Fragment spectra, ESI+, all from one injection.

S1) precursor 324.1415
MZ 84.9598 | h 3
MZ 95.0859 | h 4 | assignment C7H11+
MZ 123.0802 | h 3 | assignment C8H11O+
MZ 155.1061 | h 3 | assignment C9H15O2+ (C5H8NNaO4 lost)
MZ 200.1278 | h 12 | assignment C10H18NO3+ (C4H5NaO3 lost)
MZ 232.9274 | h 2
MZ 264.1201 | h 50 | assignment C12H19NNaO4+ (C2H4O2 lost)
MZ 282.9046 | h 7
MZ 283.1162 | h 6 | assignment C12H20NaO6+ (C2H3N lost)
MZ 324.1413 | h 100 | assignment precursor
ID: C14H23NNaO6+; most likely C14H23NO6 as [M+Na]+. No structure assigned. Confidence 0.94. RT 3.8 min.

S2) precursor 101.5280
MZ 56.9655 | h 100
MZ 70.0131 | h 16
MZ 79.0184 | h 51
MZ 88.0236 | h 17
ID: Unknown. RT 4.5 min.

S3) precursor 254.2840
MZ 55.0549 | h 9 | assignment C4H7+ (C13H29N lost)
MZ 57.0705 | h 3 | assignment C4H9+ (C13H27N lost)
MZ 69.0704 | h 11 | assignment C5H9+ (C12H27N lost)
MZ 71.0861 | h 2 | assignment C5H11+ (C12H25N lost)
MZ 83.0860 | h 7 | assignment C6H11+ (C11H25N lost)
MZ 85.1018 | h 1 | assignment C6H13+ (C11H23N lost)
MZ 97.1015 | h 5 | assignment C7H13+ (C10H23N lost)
MZ 111.1168 | h 1 | assignment C8H15+ (C9H21N lost)
MZ 254.2837 | h 100 | assignment precursor
ID: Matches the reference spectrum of 2-methyl-6-undecylpiperidine. Formula C17H35N, ion [M+H]+, structure CCCCCCCCCCCC1CCCC(C)N1. Chain isomers are possible. Belongs to Alkaloids and derivatives. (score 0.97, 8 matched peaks). RT 5.9 min.

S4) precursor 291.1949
MZ 203.1063 | h 4 | assignment C13H15O2+ (C5H12O lost)
MZ 233.1531 | h 22 | assignment C15H21O2+ (C3H6O lost)
MZ 249.1844 | h 100 | assignment C16H25O2+ (C2H2O lost)
MZ 291.1944 | h 52 | assignment precursor
ID: Ion formula C18H27O3+; adduct and structure open. Confidence 1.00. RT 6.3 min.

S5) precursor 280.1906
MZ 95.0858 | h 3 | assignment C7H11+ (C9H15NO3 lost)
MZ 109.1012 | h 4 | assignment C8H13+ (C8H13NO3 lost)
MZ 150.0910 | h 5 | assignment C9H12NO+ (C7H14O2 lost)
MZ 152.1070 | h 5 | assignment C9H14NO+ (C7H12O2 lost)
MZ 195.0891 | h 7 | assignment C10H13NO3+•
MZ 224.1279 | h 57 | assignment C12H18NO3+ (C4H8 lost)
MZ 280.1901 | h 100 | assignment precursor
ID: C16H26NO3+; most likely C16H25NO3 as [M+H]+. No structure assigned. Confidence 0.95. RT 6.3 min.

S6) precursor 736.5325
MZ 86.0969 | h 100 | assignment C5H12N+
MZ 143.1181 | h 7 | assignment C7H15N2O+
MZ 154.1588 | h 22 | assignment C10H20N+
MZ 199.1805 | h 18 | assignment C11H23N2O+
MZ 211.1802 | h 6 | assignment C12H23N2O+
MZ 227.1753 | h 15 | assignment C12H23N2O2+
MZ 239.1749 | h 9 | assignment C13H23N2O2+
MZ 267.2425 | h 14
MZ 284.1962 | h 13
MZ 295.2375 | h 5
MZ 340.2589 | h 4
MZ 352.2586 | h 4
MZ 397.2819 | h 5 | assignment C20H37N4O4+
MZ 510.3657 | h 7 | assignment C26H48N5O5+
MZ 578.4280 | h 5 | assignment C31H56N5O5+ (C7H14N2O2 lost)
MZ 623.4469 | h 12
MZ 736.5278 | h 5 | assignment precursor
ID: C38H70N7O7+; most likely C38H69N7O7 as [M+H]+. No structure assigned. Class: Carboxylic acids and derivatives. Confidence 0.92. RT 6.4 min.

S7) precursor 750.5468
MZ 86.0968 | h 100 | assignment C5H12N+
MZ 112.1122 | h 6 | assignment C7H14N+
MZ 154.1589 | h 18 | assignment C10H20N+
MZ 157.1334 | h 10 | assignment C8H17N2O+
MZ 185.1282 | h 15 | assignment C9H17N2O2+
MZ 199.1803 | h 24 | assignment C11H23N2O+
MZ 225.1962 | h 7 | assignment C13H25N2O+
MZ 227.1751 | h 22 | assignment C12H23N2O2+
MZ 253.1902 | h 10
MZ 267.2422 | h 10
MZ 295.2372 | h 7
MZ 298.2118 | h 13
MZ 340.2589 | h 6
MZ 366.2748 | h 5 | assignment C20H36N3O3+
MZ 411.2945 | h 5
MZ 524.3804 | h 8 | assignment C27H50N5O5+
MZ 592.4439 | h 4 | assignment C32H58N5O5+ (C7H14N2O2 lost)
MZ 637.4626 | h 11
ID: C39H72N7O7+; most likely C39H71N7O7 as [M+H]+. No structure assigned. Class: Carboxylic acids and derivatives. Confidence 0.97. RT 6.5 min.
Ranked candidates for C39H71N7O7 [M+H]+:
- CC(C)CC1NC(=O)C(C)NC(=O)C(CC(C)C)NC(=O)C(CC(C)C)NC(=O)C(CC(C)C)NC(=O)C(CC(C)C)NC(=O)C(CC(C)C)NC1=O (in silico) 13%
- something else 87%

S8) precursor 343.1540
MZ 70.0255 | h 7
MZ 95.0494 | h 4 | assignment C6H7O+
MZ 105.0338 | h 100 | assignment C7H5O+
MZ 163.0752 | h 82 | assignment C10H11O2+ (C10H12O3 lost)
ID: Ion formula C20H23O5+; adduct and structure open. Class: Benzene and substituted derivatives. Confidence 1.00. RT 6.6 min.

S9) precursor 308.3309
MZ 55.0550 | h 7 | assignment C4H7+
MZ 57.0706 | h 1 | assignment C4H9+
MZ 60.0277 | h 1
MZ 60.0815 | h 2 | assignment C3H10N+
MZ 67.0550 | h 8 | assignment C5H7+
MZ 69.0704 | h 7 | assignment C5H9+
MZ 81.0705 | h 8 | assignment C6H9+
MZ 83.0861 | h 4 | assignment C6H11+
MZ 91.8623 | h 1
MZ 95.0860 | h 7 | assignment C7H11+
MZ 97.1018 | h 2 | assignment C7H13+
MZ 109.1012 | h 2 | assignment C8H13+ (C13H29N lost)
MZ 251.0819 | h 1
MZ 308.3306 | h 100 | assignment precursor
ID: C21H42N+; most likely C21H41N as [M+H]+. No structure assigned. Confidence 0.98. RT 6.9 min.
Ranked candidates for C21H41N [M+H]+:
- 2-methyl-6-[(E)-pentadec-6-enyl]piperidine, CCCCCCCCC=CCCCCCC1CCCC(C)N1 17%
- N-methylicosa-11,14-dien-1-amine, CCCCCC=CCC=CCCCCCCCCCCNC 6%
- henicosa-9,20-dien-1-amine, C=CCCCCCCCCCC=CCCCCCCCCN 4%
- something else 73%

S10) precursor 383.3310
MZ 81.0704 | h 72 | assignment C6H9+
MZ 91.0548 | h 28 | assignment C7H7+
MZ 93.0702 | h 57 | assignment C7H9+
MZ 95.0859 | h 98 | assignment C7H11+
MZ 105.0702 | h 57 | assignment C8H9+
MZ 107.0858 | h 65 | assignment C8H11+
MZ 109.1011 | h 46 | assignment C8H13+
MZ 119.0858 | h 77 | assignment C9H11+
MZ 121.1014 | h 67 | assignment C9H13+
MZ 133.1010 | h 43 | assignment C10H13+
MZ 135.1169 | h 39 | assignment C10H15+
MZ 147.1164 | h 46 | assignment C11H15+
MZ 149.1326 | h 44 | assignment C11H17+
MZ 159.1165 | h 32 | assignment C12H15+
MZ 161.1324 | h 38 | assignment C12H17+
MZ 175.1484 | h 52 | assignment C13H19+
MZ 191.1796 | h 59 | assignment C14H23+ (C13H20O lost)
MZ 383.3309 | h 100 | assignment precursor
ID: Ion formula C27H43O+; adduct and structure open. Confidence 0.99. RT 6.9 min.

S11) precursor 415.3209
MZ 70.0314 | h 27
MZ 70.0356 | h 11
MZ 81.0704 | h 21 | assignment C6H9+
MZ 91.0546 | h 8 | assignment C7H7+
MZ 95.0859 | h 26 | assignment C7H11+
MZ 105.0705 | h 11 | assignment C8H9+
MZ 107.0857 | h 24 | assignment C8H11+
MZ 109.1013 | h 9 | assignment C8H13+
MZ 119.0857 | h 42 | assignment C9H11+
MZ 121.1013 | h 13 | assignment C9H13+
MZ 133.1007 | h 8 | assignment C10H13+
MZ 161.1322 | h 7 | assignment C12H17+
MZ 173.1326 | h 12 | assignment C13H17+
MZ 175.1479 | h 9 | assignment C13H19+
MZ 187.1476 | h 8 | assignment C14H19+
MZ 379.2994 | h 12 | assignment C27H39O+ (2 H2O lost)
MZ 397.3083 | h 33
MZ 415.3209 | h 100 | assignment precursor
ID: Ion formula C27H43O3+; adduct and structure open. Confidence 0.99. RT 7.1 min.

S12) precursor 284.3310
MZ 56.9654 | h 1
MZ 57.0706 | h 5 | assignment C4H9+
MZ 60.0815 | h 18 | assignment C3H10N+
MZ 85.1018 | h 1 | assignment C6H13+ (C13H29N lost)
MZ 256.1112 | h 1
MZ 266.0932 | h 1
MZ 269.0841 | h 6
MZ 284.3306 | h 100 | assignment precursor
ID: C19H42N+; most likely C19H42N as [M]+. No structure assigned. Class: Organonitrogen compounds. Confidence 0.96. RT 7.3 min.
Ranked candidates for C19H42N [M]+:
- cetrimonium, CCCCCCCCCCCCCCCC[N+](C)(C)C 17%
- something else 83%

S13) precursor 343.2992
MZ 67.0548 | h 25 | assignment C5H7+
MZ 69.9728 | h 48
MZ 71.0496 | h 24 | assignment C4H7O+
MZ 81.0704 | h 59 | assignment C6H9+
MZ 93.0702 | h 40 | assignment C7H9+
MZ 95.0858 | h 100 | assignment C7H11+
MZ 105.0702 | h 41 | assignment C8H9+
MZ 107.0857 | h 44 | assignment C8H11+
MZ 109.1014 | h 91 | assignment C8H13+
MZ 121.1012 | h 38 | assignment C9H13+
MZ 123.1168 | h 27 | assignment C9H15+
MZ 135.1166 | h 49 | assignment C10H15+
MZ 149.1326 | h 16 | assignment C11H17+ (C13H22O lost)
MZ 189.1634 | h 37 | assignment C14H21+ (C10H18O lost)
MZ 191.1791 | h 48 | assignment C14H23+ (C10H16O lost)
MZ 201.1632 | h 16 | assignment C15H21+ (C9H18O lost)
MZ 325.2883 | h 70 | assignment C24H37+ (H2O lost)
MZ 343.3004 | h 96 | assignment precursor
ID: Ion formula C24H39O+; adduct and structure open. Class: Steroids and steroid derivatives. Confidence 1.00. RT 7.3 min.

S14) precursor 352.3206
MZ 55.0549 | h 35 | assignment C4H7+
MZ 57.0706 | h 28 | assignment C4H9+
MZ 67.0548 | h 66 | assignment C5H7+
MZ 69.0705 | h 37 | assignment C5H9+
MZ 79.0547 | h 17 | assignment C6H7+
MZ 81.0704 | h 100 | assignment C6H9+
MZ 83.0861 | h 35 | assignment C6H11+
MZ 93.0704 | h 22 | assignment C7H9+
MZ 95.0858 | h 79 | assignment C7H11+
MZ 97.1016 | h 15 | assignment C7H13+
MZ 107.0856 | h 16 | assignment C8H11+
MZ 109.1015 | h 33 | assignment C8H13+
MZ 121.1014 | h 18 | assignment C9H13+
MZ 123.1169 | h 18 | assignment C9H15+
MZ 142.1587 | h 41
MZ 210.1853 | h 19 | assignment C13H24NO+ (C9H18O lost)
MZ 335.2939 | h 74 | assignment C22H39O2+ (NH3 lost)
MZ 352.3223 | h 25 | assignment precursor
ID: Ion formula C22H42NO2+; adduct and structure open. Class: Fatty Acyls. Confidence 1.00. RT 7.5 min.

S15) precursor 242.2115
MZ 55.0550 | h 51 | assignment C4H7+ (C10H21NO2 lost)
MZ 67.0549 | h 71 | assignment C5H7+ (C9H21NO2 lost)
MZ 69.0705 | h 53 | assignment C5H9+ (C9H19NO2 lost)
MZ 79.0549 | h 15 | assignment C6H7+ (C8H21NO2 lost)
MZ 81.0704 | h 69 | assignment C6H9+ (C8H19NO2 lost)
MZ 83.0861 | h 32 | assignment C6H11+ (C8H17NO2 lost)
MZ 95.0859 | h 100 | assignment C7H11+ (C7H17NO2 lost)
MZ 97.1013 | h 44 | assignment C7H13+ (C7H15NO2 lost)
MZ 109.1014 | h 47 | assignment C8H13+ (C6H15NO2 lost)
MZ 119.0858 | h 9 | assignment C9H11+ (C5H17NO2 lost)
MZ 123.1170 | h 20 | assignment C9H15+ (C5H13NO2 lost)
MZ 133.1014 | h 18 | assignment C10H13+ (C4H15NO2 lost)
MZ 187.0410 | h 22
MZ 189.1639 | h 48 | assignment C14H21+ (2 H2O + NH3 lost)
MZ 196.0461 | h 29
MZ 207.1749 | h 32 | assignment C14H23O+ (H2O + NH3 lost)
MZ 219.0621 | h 20
MZ 242.2106 | h 23 | assignment precursor
ID: Ion formula C14H28NO2+; adduct and structure open. Confidence 1.00. RT 7.5 min.

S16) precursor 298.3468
MZ 56.9655 | h 2
MZ 57.0707 | h 3 | assignment C4H9+
MZ 60.0815 | h 17 | assignment C3H10N+
MZ 273.0093 | h 1
MZ 298.3462 | h 100 | assignment precursor
ID: Ion formula C20H44N+; adduct and structure open. Class: Organonitrogen compounds. Confidence 0.98. RT 7.5 min.

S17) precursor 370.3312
MZ 55.0549 | h 30 | assignment C4H7+
MZ 57.0705 | h 23 | assignment C4H9+
MZ 67.0548 | h 60 | assignment C5H7+
MZ 69.0706 | h 20 | assignment C5H9+
MZ 79.0546 | h 9 | assignment C6H7+
MZ 81.0703 | h 87 | assignment C6H9+
MZ 83.0861 | h 28 | assignment C6H11+
MZ 93.0701 | h 11 | assignment C7H9+
MZ 95.0859 | h 100 | assignment C7H11+
MZ 107.0856 | h 9 | assignment C8H11+
MZ 109.1015 | h 45 | assignment C8H13+
MZ 121.1012 | h 9 | assignment C9H13+
MZ 124.0868 | h 9
MZ 175.1476 | h 28 | assignment C13H19+ (C9H25NO3 lost)
MZ 193.1585 | h 26 | assignment C13H21O+ (C9H23NO2 lost)
MZ 211.1681 | h 9
MZ 228.1956 | h 79 | assignment C13H26NO2+ (C9H18O lost)
MZ 335.2933 | h 26
ID: C22H44NO3+; most likely C22H43NO3 as [M+H]+. No structure assigned. Confidence 0.77. RT 7.5 min.

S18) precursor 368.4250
MZ 57.0707 | h 5 | assignment C4H9+
MZ 58.0659 | h 7 | assignment C3H8N+
MZ 60.0815 | h 1 | assignment C3H10N+
MZ 71.0860 | h 2 | assignment C5H11+
MZ 142.1581 | h 1
MZ 144.1747 | h 3 | assignment C9H22N+
MZ 156.1746 | h 5 | assignment C10H22N+
MZ 254.2838 | h 3 | assignment C17H36N+ (C8H18 lost)
MZ 256.2993 | h 13 | assignment C17H38N+ (C8H16 lost)
MZ 368.4244 | h 100 | assignment precursor
ID: Ion formula C25H54N+; adduct and structure open. Class: Organonitrogen compounds. Confidence 1.00. RT 7.8 min.

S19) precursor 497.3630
MZ 81.0706 | h 14 | assignment C6H9+
MZ 93.0702 | h 24 | assignment C7H9+
MZ 95.0859 | h 26 | assignment C7H11+
MZ 105.0701 | h 14 | assignment C8H9+
MZ 107.0857 | h 31 | assignment C8H11+
MZ 109.1014 | h 21 | assignment C8H13+
MZ 119.0856 | h 22 | assignment C9H11+
MZ 121.1012 | h 25 | assignment C9H13+
MZ 133.1010 | h 16 | assignment C10H13+
MZ 135.1168 | h 18 | assignment C10H15+
MZ 145.1011 | h 19 | assignment C11H13+
MZ 159.1165 | h 26 | assignment C12H15+
MZ 161.1327 | h 14 | assignment C12H17+
MZ 171.1170 | h 15 | assignment C13H15+
MZ 173.1323 | h 31 | assignment C13H17+
MZ 187.1480 | h 19 | assignment C14H19+
MZ 295.2413 | h 47 | assignment C22H31+
MZ 437.3411 | h 100 | assignment C30H45O2+ (C2H4O2 lost)
ID: Ion formula C32H49O4+; adduct and structure open. Confidence 1.00. RT 7.9 min.

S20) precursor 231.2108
MZ 67.0549 | h 16 | assignment C5H7+ (C12H20 lost)
MZ 81.0704 | h 23 | assignment C6H9+ (C11H18 lost)
MZ 93.0704 | h 16 | assignment C7H9+ (C10H18 lost)
MZ 95.0859 | h 56 | assignment C7H11+ (C10H16 lost)
MZ 105.0703 | h 6 | assignment C8H9+ (C9H18 lost)
MZ 107.0859 | h 21 | assignment C8H11+ (C9H16 lost)
MZ 109.1014 | h 21 | assignment C8H13+ (C9H14 lost)
MZ 121.1017 | h 26 | assignment C9H13+ (C8H14 lost)
MZ 123.1171 | h 24 | assignment C9H15+ (C8H12 lost)
MZ 124.0873 | h 6
MZ 133.1010 | h 11 | assignment C10H13+ (C7H14 lost)
MZ 135.1167 | h 26 | assignment C10H15+ (C7H12 lost)
MZ 147.1168 | h 12 | assignment C11H15+ (C6H12 lost)
MZ 149.1323 | h 16 | assignment C11H17+ (C6H10 lost)
MZ 161.1325 | h 15 | assignment C12H17+ (C5H10 lost)
MZ 175.1479 | h 16 | assignment C13H19+ (C4H8 lost)
MZ 189.1632 | h 7 | assignment C14H21+ (C3H6 lost)
MZ 231.2104 | h 100 | assignment precursor
ID: Ion formula C17H27+; adduct and structure open. Confidence 1.00. RT 8.2 min.
Ranked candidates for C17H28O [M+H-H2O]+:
- OC1(C2CCC3CCCCC3C2)C2CCCCC21 11%
- 8-(cyclohepten-1-yl)spiro[4.5]decan-8-ol, OC1(C2=CCCCCC2)CCC2(CCCC2)CC1 5%
- di(cycloocten-1-yl)methanol, OC(C1=CCCCCCC1)C1=CCCCCCC1 4%
- something else 80%

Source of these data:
Acquired on: Q Exactive Plus
Setting: city: Saint Petersburg
Material: backyard soil
Extract: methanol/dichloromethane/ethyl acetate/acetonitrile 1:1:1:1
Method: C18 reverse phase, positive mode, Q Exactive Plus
State: FL
Title: Universtiy of Oklahoma USA soils 2019
